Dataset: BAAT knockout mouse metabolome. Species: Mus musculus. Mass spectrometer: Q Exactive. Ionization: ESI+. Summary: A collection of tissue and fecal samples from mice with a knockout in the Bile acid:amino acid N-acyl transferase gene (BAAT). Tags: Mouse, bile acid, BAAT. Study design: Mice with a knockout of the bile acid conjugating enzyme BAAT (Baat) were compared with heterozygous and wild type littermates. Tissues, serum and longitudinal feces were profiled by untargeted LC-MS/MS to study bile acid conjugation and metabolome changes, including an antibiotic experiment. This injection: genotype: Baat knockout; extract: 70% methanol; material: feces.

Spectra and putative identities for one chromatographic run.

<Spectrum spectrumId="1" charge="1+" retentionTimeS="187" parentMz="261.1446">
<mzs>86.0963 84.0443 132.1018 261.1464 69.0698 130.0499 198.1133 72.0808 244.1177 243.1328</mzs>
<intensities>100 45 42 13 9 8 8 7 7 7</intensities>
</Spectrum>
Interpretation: Level 3: C11H20N2O5 | [M+H]+ | gamma-Glutamylleucine or isomer | CC(C)CC(NC(=O)CCC(N)C(=O)O)C(=O)O. Compound class: Organic acids and derivatives > Carboxylic acids and derivatives.
Peak assignments: 84.0443: C4H6NO+ (loss of C7H15NO4); 86.0963: C5H12N+ (loss of C6H9NO5); 130.0499: C5H8NO3+ (loss of C6H13NO2); 132.1018: C6H14NO2+ (loss of C5H7NO3); 198.1133: C10H16NO3+ (loss of CH5NO2); 244.1177: C11H18NO5+ (loss of NH3); 261.1464: precursor

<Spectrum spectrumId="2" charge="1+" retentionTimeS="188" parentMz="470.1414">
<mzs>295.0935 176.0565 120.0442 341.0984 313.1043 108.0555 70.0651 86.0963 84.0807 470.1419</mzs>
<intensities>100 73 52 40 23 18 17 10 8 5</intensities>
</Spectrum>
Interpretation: Ion C20H20N7O7+, likely [M+H]+ of C20H19N7O7; structure open. Class: Carboxylic acids and derivatives. (p = 0.95).
Ranked candidates for C20H19N7O7 [M+H]+: N=c1nc(O)c2nc(CN(C=O)c3ccc(C(=O)NC(CCC(=O)O)C(=O)O)cc3)cnc2[nH]1: 45%; something else: 55%
Peak assignments: 70.0651: C4H8N+; 84.0807: C5H10N+; 86.0963: C5H12N+; 108.0555: C5H6N3+; 120.0442: C7H6NO+; 176.0565: C7H6N5O+; 295.0935: C14H11N6O2+ (loss of C6H9NO5); 313.1043: C14H13N6O3+ (loss of C6H7NO4); 341.0984: C15H13N6O4+ (loss of C5H7NO3); 470.1419: precursor

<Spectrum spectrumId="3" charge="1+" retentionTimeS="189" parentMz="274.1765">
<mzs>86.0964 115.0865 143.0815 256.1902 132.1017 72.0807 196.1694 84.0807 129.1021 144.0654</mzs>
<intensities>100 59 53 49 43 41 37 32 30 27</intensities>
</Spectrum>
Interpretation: Ion C12H24N3O4+, likely [M+H]+ of C12H23N3O4; structure open. (p = 0.90).
Peak assignments: 72.0807: C4H10N+; 84.0807: C5H10N+ (loss of C7H14N2O4); 86.0964: C5H12N+ (loss of C7H12N2O4); 115.0865: C5H11N2O+ (loss of C7H13NO3); 129.1021: C6H13N2O+ (loss of C6H11NO3); 132.1017: C6H14NO2+ (loss of C6H10N2O2); 143.0815: C6H11N2O2+ (loss of C6H13NO2); 144.0654: C6H10NO3+ (loss of C6H14N2O)
